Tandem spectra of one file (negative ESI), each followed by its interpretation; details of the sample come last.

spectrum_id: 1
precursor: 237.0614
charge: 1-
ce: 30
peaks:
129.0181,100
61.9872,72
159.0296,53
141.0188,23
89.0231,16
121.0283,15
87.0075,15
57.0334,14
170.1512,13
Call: Ion formula C8H13O8-; adduct and structure open. Confidence 0.91. RT = 1.9 min.
Assigned peaks: 159.0296 = C6H7O5-; 141.0188 = C6H5O4-; 129.0181 = C5H5O4-; 121.0283 = C7H5O2-; 89.0231 = C3H5O3-; 87.0075 = C3H3O3-; 57.0334 = C3H5O-

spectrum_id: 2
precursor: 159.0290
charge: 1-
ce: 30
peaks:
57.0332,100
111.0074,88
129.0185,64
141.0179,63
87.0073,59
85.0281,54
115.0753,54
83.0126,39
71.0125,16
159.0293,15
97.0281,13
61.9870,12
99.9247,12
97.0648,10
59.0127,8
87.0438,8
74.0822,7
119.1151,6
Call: Tentative composition C6H7O5-. Confidence 0.89. RT = 1.9 min.
Assigned peaks: 159.0293 = precursor; 141.0179 = C6H5O4-; 129.0185 = C5H5O4-; 111.0074 = C5H3O3-; 97.0281 = C5H5O2-; 87.0438 = C4H7O2-; 87.0073 = C3H3O3-; 85.0281 = C4H5O2-; 83.0126 = C4H3O2-; 71.0125 = C3H3O2-; 59.0127 = C2H3O2-; 57.0332 = C3H5O-

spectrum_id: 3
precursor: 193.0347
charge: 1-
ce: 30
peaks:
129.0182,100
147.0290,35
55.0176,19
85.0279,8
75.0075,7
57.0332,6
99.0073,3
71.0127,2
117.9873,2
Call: Ion formula C6H9O7-; adduct and structure open. Confidence 1.00. RT = 2.0 min.
Assigned peaks: 147.0290 = C5H7O5-; 129.0182 = C5H5O4-; 85.0279 = C4H5O2-; 75.0075 = C2H3O3-; 57.0332 = C3H5O-; 55.0176 = C3H3O-

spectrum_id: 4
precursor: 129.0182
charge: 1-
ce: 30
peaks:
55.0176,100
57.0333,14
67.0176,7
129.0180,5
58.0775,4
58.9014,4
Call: Ion formula C5H5O4-; adduct and structure open. Confidence 0.99. RT = 2.0 min.
Assigned peaks: 129.0180 = precursor; 67.0176 = C4H3O-; 57.0333 = C3H5O-; 55.0176 = C3H3O-

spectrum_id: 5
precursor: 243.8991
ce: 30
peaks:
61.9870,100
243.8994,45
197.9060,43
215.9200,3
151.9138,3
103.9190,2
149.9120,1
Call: No confident match or formula. RT = 2.0 min

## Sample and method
Organism: Arabidopsis thaliana
Acquired on: Thermo Q Exactive HF hybrid Orbitrap
Preparation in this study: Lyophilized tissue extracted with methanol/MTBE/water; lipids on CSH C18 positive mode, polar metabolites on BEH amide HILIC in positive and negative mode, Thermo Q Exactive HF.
Material: plant tissue
Method: HILIC amide, negative mode
Project: Arabidopsis Nit1 knockout metabolomics
Accession: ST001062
